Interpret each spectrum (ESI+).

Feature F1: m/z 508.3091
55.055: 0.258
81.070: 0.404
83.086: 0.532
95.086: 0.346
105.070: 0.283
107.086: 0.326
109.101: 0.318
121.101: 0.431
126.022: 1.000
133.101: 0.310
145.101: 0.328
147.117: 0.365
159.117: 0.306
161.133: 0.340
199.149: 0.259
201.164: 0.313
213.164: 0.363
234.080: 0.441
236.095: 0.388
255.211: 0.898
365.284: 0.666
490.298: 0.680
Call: Tentative composition C28H46NO5S+. Eluted at 291 s.
Peak formulas, by exact mass: 55.055 C4H7+; 81.070 C6H9+; 83.086 C6H11+; 95.086 C7H11+; 105.070 C8H9+; 107.086 C8H11+; 109.101 C8H13+; 121.101 C9H13+; 126.022 C2H8NO3S+; 133.101 C10H13+; 145.101 C11H13+; 147.117 C11H15+; 159.117 C12H15+; 161.133 C12H17+; 199.149 C15H19+; 201.164 C15H21+; 213.164 C16H21+; 234.080 C9H16NO4S+; 236.095 C9H18NO4S+; 255.211 C19H27+; 365.284 C26H37O+; 490.298 C28H44NO4S+ (loss of H2O)

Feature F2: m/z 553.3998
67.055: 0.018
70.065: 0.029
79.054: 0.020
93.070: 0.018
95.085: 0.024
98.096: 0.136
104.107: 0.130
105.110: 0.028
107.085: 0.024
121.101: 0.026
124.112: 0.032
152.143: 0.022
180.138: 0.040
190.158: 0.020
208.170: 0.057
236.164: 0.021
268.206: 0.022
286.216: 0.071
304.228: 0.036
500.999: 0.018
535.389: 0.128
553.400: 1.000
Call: Tentative composition C34H53N2O4+. Eluted at 324 s.
Peak formulas, by exact mass: 67.055 C5H7+; 70.065 C4H8N+; 79.054 C6H7+; 93.070 C7H9+; 95.085 C7H11+; 98.096 C6H12N+; 104.107 C5H14NO+; 107.085 C8H11+; 121.101 C9H13+; 124.112 C8H14N+; 152.143 C10H18N+; 180.138 C11H18NO+; 208.170 C13H22NO+; 236.164 C14H22NO2+; 268.206 C19H26N+; 286.216 C19H28NO+; 304.228 C19H30NO2+; 535.389 C34H51N2O3+ (loss of H2O); 553.400 C34H53N2O4+ (precursor)

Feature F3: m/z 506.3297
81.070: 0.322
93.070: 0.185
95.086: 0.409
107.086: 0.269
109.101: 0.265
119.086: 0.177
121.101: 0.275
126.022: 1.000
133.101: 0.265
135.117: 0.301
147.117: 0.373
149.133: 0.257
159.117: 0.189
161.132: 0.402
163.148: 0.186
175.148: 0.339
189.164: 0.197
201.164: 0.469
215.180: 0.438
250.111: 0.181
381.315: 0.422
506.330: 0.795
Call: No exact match. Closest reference: Taurochenodeoxycholic acid, CC(CCC(O)=NCCS(=O)(=O)O)C1CCC2C3C(O)CC4CC(O)CCC4(C)C3CCC12C ([M+H-2H2O]+ 464.2829), shifted by +42.0470 (+C3H6). Ion formula C29H48NO4S+. The link is tentative. Eluted at 310 s.
Peak formulas, by exact mass: 81.070 C6H9+; 93.070 C7H9+; 95.086 C7H11+; 107.086 C8H11+; 109.101 C8H13+; 119.086 C9H11+; 121.101 C9H13+; 126.022 C2H8NO3S+; 133.101 C10H13+; 135.117 C10H15+; 147.117 C11H15+; 149.133 C11H17+; 159.117 C12H15+; 161.132 C12H17+; 163.148 C12H19+; 175.148 C13H19+; 189.164 C14H21+; 201.164 C15H21+; 215.180 C16H23+; 250.111 C10H20NO4S+; 506.330 C29H48NO4S+ (precursor)

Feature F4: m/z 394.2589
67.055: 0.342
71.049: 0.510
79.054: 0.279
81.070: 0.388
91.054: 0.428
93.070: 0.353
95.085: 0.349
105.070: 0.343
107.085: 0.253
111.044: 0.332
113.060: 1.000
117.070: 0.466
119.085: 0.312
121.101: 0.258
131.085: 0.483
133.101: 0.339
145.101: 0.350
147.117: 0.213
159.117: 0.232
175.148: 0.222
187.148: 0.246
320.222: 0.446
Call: Composition C22H36NO5+; not identified further. Eluted at 316 s.
Peak formulas, by exact mass: 67.055 C5H7+; 71.049 C4H7O+; 79.054 C6H7+; 81.070 C6H9+; 91.054 C7H7+; 93.070 C7H9+; 95.085 C7H11+; 105.070 C8H9+; 107.085 C8H11+; 111.044 C6H7O2+; 113.060 C6H9O2+; 117.070 C9H9+; 119.085 C9H11+; 121.101 C9H13+; 131.085 C10H11+; 133.101 C10H13+; 145.101 C11H13+; 147.117 C11H15+; 159.117 C12H15+; 175.148 C13H19+; 187.148 C14H19+; 320.222 C19H30NO3+ (loss of C3H6O2)

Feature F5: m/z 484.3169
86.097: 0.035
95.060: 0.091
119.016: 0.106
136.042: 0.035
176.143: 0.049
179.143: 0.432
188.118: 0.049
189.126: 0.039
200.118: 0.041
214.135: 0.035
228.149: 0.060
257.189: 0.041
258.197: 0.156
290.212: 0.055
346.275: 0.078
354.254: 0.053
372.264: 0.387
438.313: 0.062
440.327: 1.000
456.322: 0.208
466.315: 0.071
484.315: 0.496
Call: Composition C28H42N3O4+; not identified further. Eluted at 317 s.
Peak formulas, by exact mass: 95.060 C5H7N2+; 176.143 C12H18N+; 179.143 C12H19O+; 188.118 C11H14N3+; 200.118 C12H14N3+; 228.149 C14H18N3+; 258.197 C16H24N3+; 290.212 C18H28NO2+; 346.275 C22H36NO2+; 354.254 C22H32N3O+; 372.264 C22H34N3O2+; 438.313 C27H40N3O2+ (loss of CH2O2); 440.327 C27H42N3O2+ (loss of CO2); 456.322 C27H42N3O3+ (loss of CO); 484.315 C28H42N3O4+ (precursor)

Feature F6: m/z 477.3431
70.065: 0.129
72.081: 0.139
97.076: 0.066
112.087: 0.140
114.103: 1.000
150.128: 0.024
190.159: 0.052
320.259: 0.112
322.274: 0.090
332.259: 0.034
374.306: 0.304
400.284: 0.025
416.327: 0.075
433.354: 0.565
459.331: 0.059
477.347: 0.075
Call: Composition C26H45N4O4+; not identified further. Eluted at 329 s.
Peak formulas, by exact mass: 70.065 C4H8N+; 72.081 C4H10N+; 97.076 C5H9N2+; 112.087 C5H10N3+; 114.103 C5H12N3+; 190.159 C13H20N+; 320.259 C20H34NO2+; 322.274 C20H36NO2+; 374.306 C24H40NO2+; 416.327 C25H42N3O2+ (loss of CH3NO2); 433.354 C25H45N4O2+ (loss of CO2); 477.347 C26H45N4O4+ (precursor)

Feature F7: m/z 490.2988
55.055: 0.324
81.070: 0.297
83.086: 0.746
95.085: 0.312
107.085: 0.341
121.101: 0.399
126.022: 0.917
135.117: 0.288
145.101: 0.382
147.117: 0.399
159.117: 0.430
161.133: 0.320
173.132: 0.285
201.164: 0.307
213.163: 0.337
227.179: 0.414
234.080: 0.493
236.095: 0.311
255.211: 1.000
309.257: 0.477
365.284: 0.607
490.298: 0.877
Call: Level 3: related to the [M+H-2H2O]+ ion of (((7a,12b)-7,12-dihydroxy-24-oxocholan-24-yl)amino)ethanesulfonic acid, CC(CCC(=O)NCCS(=O)(=O)O)C1CCC2C3C(O)CC4CCCCC4(C)C3CC(O)C12C, with +C2H2 (+26.0157 Da). Ion formula C28H44NO4S+. The link is tentative. May be an in-source fragment of F1. Eluted at 292 s.
Peak formulas, by exact mass: 55.055 C4H7+; 81.070 C6H9+; 83.086 C6H11+; 95.085 C7H11+; 107.085 C8H11+; 121.101 C9H13+; 126.022 C2H8NO3S+; 135.117 C10H15+; 145.101 C11H13+; 147.117 C11H15+; 159.117 C12H15+; 161.133 C12H17+; 173.132 C13H17+; 201.164 C15H21+; 213.163 C16H21+; 227.179 C17H23+; 234.080 C9H16NO4S+; 255.211 C19H27+; 365.284 C26H37O+; 490.298 C28H44NO4S+ (precursor)

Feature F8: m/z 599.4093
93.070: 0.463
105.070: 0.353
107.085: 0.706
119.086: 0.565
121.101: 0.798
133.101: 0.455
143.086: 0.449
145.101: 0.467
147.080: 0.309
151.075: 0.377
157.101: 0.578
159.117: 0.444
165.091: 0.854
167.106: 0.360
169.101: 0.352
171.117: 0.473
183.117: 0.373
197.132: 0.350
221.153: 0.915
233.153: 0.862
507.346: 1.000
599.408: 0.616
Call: Tentative composition C40H55O4+. Eluted at 320 s.
Peak formulas, by exact mass: 93.070 C7H9+; 105.070 C8H9+; 107.085 C8H11+; 119.086 C9H11+; 121.101 C9H13+; 133.101 C10H13+; 143.086 C11H11+; 145.101 C11H13+; 147.080 C10H11O+; 151.075 C9H11O2+; 157.101 C12H13+; 159.117 C12H15+; 165.091 C10H13O2+; 167.106 C10H15O2+; 169.101 C13H13+; 171.117 C13H15+; 183.117 C14H15+; 197.132 C15H17+; 221.153 C14H21O2+; 233.153 C15H21O2+; 507.346 C33H47O4+ (loss of C7H8); 599.408 C40H55O4+ (precursor)

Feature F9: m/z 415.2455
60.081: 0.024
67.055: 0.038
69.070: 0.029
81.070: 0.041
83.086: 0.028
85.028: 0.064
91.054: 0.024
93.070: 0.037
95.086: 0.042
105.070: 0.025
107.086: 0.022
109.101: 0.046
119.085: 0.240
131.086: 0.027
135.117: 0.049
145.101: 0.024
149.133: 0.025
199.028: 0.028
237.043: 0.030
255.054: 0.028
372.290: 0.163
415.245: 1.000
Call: Likely formula C23H36O5 ([M+Na]+, ion C23H36NaO5+). Eluted at 328 s.
Peak formulas, by exact mass: 67.055 C5H7+; 69.070 C5H9+; 81.070 C6H9+; 83.086 C6H11+; 85.028 C4H5O2+; 91.054 C7H7+; 93.070 C7H9+; 95.086 C7H11+; 105.070 C8H9+; 107.086 C8H11+; 109.101 C8H13+; 119.085 C9H11+; 131.086 C10H11+; 135.117 C10H15+; 145.101 C11H13+; 149.133 C11H17+; 415.245 C23H36NaO5+ (precursor)

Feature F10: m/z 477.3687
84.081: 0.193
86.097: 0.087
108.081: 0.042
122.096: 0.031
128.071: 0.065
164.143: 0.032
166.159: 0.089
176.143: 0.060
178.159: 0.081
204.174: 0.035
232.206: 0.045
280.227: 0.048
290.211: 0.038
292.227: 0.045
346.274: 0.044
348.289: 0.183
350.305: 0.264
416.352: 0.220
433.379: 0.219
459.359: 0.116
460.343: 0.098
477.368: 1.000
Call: Composition C28H49N2O4+; not identified further. Eluted at 322 s.
Peak formulas, by exact mass: 84.081 C5H10N+; 86.097 C5H12N+; 108.081 C7H10N+; 122.096 C8H12N+; 128.071 C6H10NO2+; 164.143 C11H18N+; 166.159 C11H20N+; 176.143 C12H18N+; 178.159 C12H20N+; 204.174 C14H22N+; 232.206 C16H26N+; 280.227 C17H30NO2+; 290.211 C18H28NO2+; 292.227 C18H30NO2+; 346.274 C22H36NO2+; 348.289 C22H38NO2+; 350.305 C22H40NO2+; 416.352 C27H46NO2+ (loss of CH3NO2); 433.379 C27H49N2O2+ (loss of CO2); 459.359 C28H47N2O3+ (loss of H2O); 460.343 C28H46NO4+ (loss of NH3); 477.368 C28H49N2O4+ (precursor)

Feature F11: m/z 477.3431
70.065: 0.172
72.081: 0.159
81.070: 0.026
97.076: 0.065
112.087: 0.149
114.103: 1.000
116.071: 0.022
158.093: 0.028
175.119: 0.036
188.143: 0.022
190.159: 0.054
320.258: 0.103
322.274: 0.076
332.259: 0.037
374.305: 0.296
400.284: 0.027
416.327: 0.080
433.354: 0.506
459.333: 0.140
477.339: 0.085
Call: Composition C26H45N4O4+; not identified further. Eluted at 304 s.
Peak formulas, by exact mass: 70.065 C4H8N+; 72.081 C4H10N+; 97.076 C5H9N2+; 112.087 C5H10N3+; 114.103 C5H12N3+; 190.159 C13H20N+; 320.258 C20H34NO2+; 322.274 C20H36NO2+; 374.305 C24H40NO2+; 416.327 C25H42N3O2+ (loss of CH3NO2); 433.354 C25H45N4O2+ (loss of CO2); 459.333 C26H43N4O3+ (loss of H2O); 477.339 C26H45N4O4+ (precursor)

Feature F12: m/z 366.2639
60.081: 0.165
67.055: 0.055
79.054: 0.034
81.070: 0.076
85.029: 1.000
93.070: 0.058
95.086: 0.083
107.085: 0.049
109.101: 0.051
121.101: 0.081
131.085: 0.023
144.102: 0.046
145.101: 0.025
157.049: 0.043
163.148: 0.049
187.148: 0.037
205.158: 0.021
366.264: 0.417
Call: Fragments are those of a acylcarnitine. Mass fits CAR 14:3, C21H35NO4, as [M+H]+. The chain is known only by its carbons and double bonds. Eluted at 305 s.
Peak formulas, by exact mass: 60.081 C3H10N+; 67.055 C5H7+; 81.070 C6H9+; 85.029 C4H5O2+; 93.070 C7H9+; 95.086 C7H11+; 107.085 C8H11+; 109.101 C8H13+; 121.101 C9H13+; 144.102 C7H14NO2+; 157.049 C7H9O4+; 163.148 C12H19+; 366.264 C21H36NO4+ (precursor)

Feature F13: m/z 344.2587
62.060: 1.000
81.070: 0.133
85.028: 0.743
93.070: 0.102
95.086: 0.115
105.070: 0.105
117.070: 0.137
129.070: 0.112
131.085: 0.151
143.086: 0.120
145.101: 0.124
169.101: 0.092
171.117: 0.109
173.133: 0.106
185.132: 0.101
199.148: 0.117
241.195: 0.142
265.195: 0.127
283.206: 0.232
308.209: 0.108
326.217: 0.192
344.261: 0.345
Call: NAE 20:6, C22H33NO2, [M+H]+; N-acylethanolamine by its class-specific fragments. Eluted at 319 s.
Peak formulas, by exact mass: 62.060 C2H8NO+; 81.070 C6H9+; 85.028 C4H5O2+; 93.070 C7H9+; 95.086 C7H11+; 105.070 C8H9+; 117.070 C9H9+; 129.070 C10H9+; 131.085 C10H11+; 143.086 C11H11+; 145.101 C11H13+; 169.101 C13H13+; 171.117 C13H15+; 173.133 C13H17+; 185.132 C14H17+; 199.148 C15H19+; 241.195 C18H25+; 265.195 C20H25+ (loss of C2H9NO2); 283.206 C20H27O+ (loss of C2H7NO); 344.261 C22H34NO2+ (precursor)

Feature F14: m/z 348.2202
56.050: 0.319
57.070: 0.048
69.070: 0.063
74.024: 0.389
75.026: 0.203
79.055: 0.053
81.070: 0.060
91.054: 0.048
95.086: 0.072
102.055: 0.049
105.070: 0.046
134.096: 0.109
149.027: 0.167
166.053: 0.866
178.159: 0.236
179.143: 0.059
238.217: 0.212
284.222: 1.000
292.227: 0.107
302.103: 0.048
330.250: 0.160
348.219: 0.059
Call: Likely formula C17H33NO4S ([M+H]+, ion C17H34NO4S+). Class: Carboxylic acids and derivatives. Eluted at 321 s.
Peak formulas, by exact mass: 56.050 C3H6N+; 57.070 C4H9+; 69.070 C5H9+; 74.024 C2H4NO2+; 75.026 C3H7S+; 79.055 C6H7+; 81.070 C6H9+; 91.054 C7H7+; 95.086 C7H11+; 102.055 C4H8NO2+; 105.070 C8H9+; 134.096 C9H12N+; 149.027 C5H9O3S+; 166.053 C5H12NO3S+; 178.159 C12H20N+; 179.143 C12H19O+; 238.217 C15H28NO+; 284.222 C16H30NO3+ (loss of CH4OS); 348.219 C17H34NO4S+ (precursor)

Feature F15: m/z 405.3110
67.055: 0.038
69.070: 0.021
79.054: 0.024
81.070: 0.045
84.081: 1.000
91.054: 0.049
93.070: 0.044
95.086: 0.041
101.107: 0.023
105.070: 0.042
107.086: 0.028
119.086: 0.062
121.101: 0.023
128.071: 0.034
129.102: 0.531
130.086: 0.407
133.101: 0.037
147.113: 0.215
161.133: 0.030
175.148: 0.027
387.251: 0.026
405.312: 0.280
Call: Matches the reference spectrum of FA 18:4 amide of lysine: C24H40N2O3, ion [M+H]+. Double-bond position and branching are not determined. (N-acyl amide). Eluted at 321 s.
Peak formulas, by exact mass: 67.055 C5H7+; 69.070 C5H9+; 79.054 C6H7+; 81.070 C6H9+; 84.081 C5H10N+; 91.054 C7H7+; 93.070 C7H9+; 95.086 C7H11+; 101.107 C5H13N2+; 105.070 C8H9+; 107.086 C8H11+; 119.086 C9H11+; 121.101 C9H13+; 128.071 C6H10NO2+; 129.102 C6H13N2O+; 130.086 C6H12NO2+; 133.101 C10H13+; 147.113 C6H15N2O2+; 161.133 C12H17+; 175.148 C13H19+; 405.312 C24H41N2O3+ (precursor)

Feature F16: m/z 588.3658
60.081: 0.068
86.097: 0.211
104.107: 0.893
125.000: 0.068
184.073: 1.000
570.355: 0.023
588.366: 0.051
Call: Lipid PC 22:3 (C30H54NO8P, [M+H]+); chains and positions are not fixed. Eluted at 329 s.
Peak formulas, by exact mass: 60.081 C3H10N+; 86.097 C5H12N+; 104.107 C5H14NO+; 125.000 C2H6O4P+; 184.073 C5H15NO4P+; 588.366 C30H55NO8P+ (precursor)

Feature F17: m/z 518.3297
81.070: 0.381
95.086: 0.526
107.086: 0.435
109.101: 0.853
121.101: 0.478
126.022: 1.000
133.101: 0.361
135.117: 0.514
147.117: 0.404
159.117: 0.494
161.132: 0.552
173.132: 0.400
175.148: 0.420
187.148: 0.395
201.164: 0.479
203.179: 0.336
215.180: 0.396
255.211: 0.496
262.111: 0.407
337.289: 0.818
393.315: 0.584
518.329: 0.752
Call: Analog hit: (((7a,12b)-7,12-dihydroxy-24-oxocholan-24-yl)amino)ethanesulfonic acid | CC(CCC(=O)NCCS(=O)(=O)O)C1CCC2C3C(O)CC4CCCCC4(C)C3CC(O)C12C | [M+H-2H2O]+ | delta +54.0470 | +C4H6. Ion formula C30H48NO4S+. The formula is firmer than the structure. Eluted at 317 s.
Peak formulas, by exact mass: 81.070 C6H9+; 95.086 C7H11+; 107.086 C8H11+; 109.101 C8H13+; 121.101 C9H13+; 126.022 C2H8NO3S+; 133.101 C10H13+; 135.117 C10H15+; 147.117 C11H15+; 159.117 C12H15+; 161.132 C12H17+; 173.132 C13H17+; 175.148 C13H19+; 187.148 C14H19+; 201.164 C15H21+; 203.179 C15H23+; 215.180 C16H23+; 255.211 C19H27+; 262.111 C11H20NO4S+; 393.315 C28H41O+; 518.329 C30H48NO4S+ (precursor)

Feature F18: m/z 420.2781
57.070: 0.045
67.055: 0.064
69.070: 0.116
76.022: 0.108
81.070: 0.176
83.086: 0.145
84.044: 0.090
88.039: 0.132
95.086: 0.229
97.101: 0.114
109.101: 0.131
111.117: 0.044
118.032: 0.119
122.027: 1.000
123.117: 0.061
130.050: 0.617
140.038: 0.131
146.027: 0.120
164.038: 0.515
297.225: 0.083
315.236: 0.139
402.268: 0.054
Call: Likely formula C21H41NO5S ([M+H]+, ion C21H42NO5S+). Class: Carboxylic acids and derivatives. Eluted at 308 s.
Peak formulas, by exact mass: 57.070 C4H9+; 67.055 C5H7+; 69.070 C5H9+; 76.022 C2H6NS+; 81.070 C6H9+; 83.086 C6H11+; 84.044 C4H6NO+; 88.039 C3H6NO2+; 95.086 C7H11+; 97.101 C7H13+; 109.101 C8H13+; 111.117 C8H15+; 118.032 C4H8NOS+; 122.027 C3H8NO2S+; 123.117 C9H15+; 130.050 C5H8NO3+; 140.038 C3H10NO3S+; 146.027 C5H8NO2S+; 164.038 C5H10NO3S+; 297.225 C18H33OS+; 315.236 C18H35O2S+; 402.268 C21H40NO4S+ (loss of H2O)

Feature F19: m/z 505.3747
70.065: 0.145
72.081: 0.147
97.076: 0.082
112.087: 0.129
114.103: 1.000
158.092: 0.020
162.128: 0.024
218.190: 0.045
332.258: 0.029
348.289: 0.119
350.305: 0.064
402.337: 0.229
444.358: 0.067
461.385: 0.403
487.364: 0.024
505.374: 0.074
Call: Level 4: C28H48N4O4 | [M+H]+. Eluted at 326 s.
Peak formulas, by exact mass: 70.065 C4H8N+; 72.081 C4H10N+; 97.076 C5H9N2+; 112.087 C5H10N3+; 114.103 C5H12N3+; 218.190 C15H24N+; 348.289 C22H38NO2+; 350.305 C22H40NO2+; 402.337 C26H44NO2+; 444.358 C27H46N3O2+ (loss of CH3NO2); 461.385 C27H49N4O2+ (loss of CO2); 505.374 C28H49N4O4+ (precursor)

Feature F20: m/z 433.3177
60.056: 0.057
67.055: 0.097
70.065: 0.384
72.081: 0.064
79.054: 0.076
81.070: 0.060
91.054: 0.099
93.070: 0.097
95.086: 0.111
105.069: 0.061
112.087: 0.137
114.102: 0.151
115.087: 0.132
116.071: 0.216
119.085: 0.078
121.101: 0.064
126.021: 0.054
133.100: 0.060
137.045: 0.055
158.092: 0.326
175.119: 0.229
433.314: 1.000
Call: C24H40N4O3, seen as [M+H]+: FA 18:4 amide of arginine. The chain is known only by its carbons and double bonds. (N-acyl amide). Eluted at 328 s.
Peak formulas, by exact mass: 67.055 C5H7+; 70.065 C4H8N+; 72.081 C4H10N+; 79.054 C6H7+; 81.070 C6H9+; 91.054 C7H7+; 93.070 C7H9+; 95.086 C7H11+; 105.069 C8H9+; 112.087 C5H10N3+; 114.102 C5H12N3+; 115.087 C5H11N2O+; 116.071 C5H10NO2+; 119.085 C9H11+; 121.101 C9H13+; 133.100 C10H13+; 137.045 C5H5N4O+; 158.092 C6H12N3O2+; 175.119 C6H15N4O2+; 433.314 C24H41N4O3+ (precursor)

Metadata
Source given for the study: environmental samples
Mass spectrometer: Q Exactive
This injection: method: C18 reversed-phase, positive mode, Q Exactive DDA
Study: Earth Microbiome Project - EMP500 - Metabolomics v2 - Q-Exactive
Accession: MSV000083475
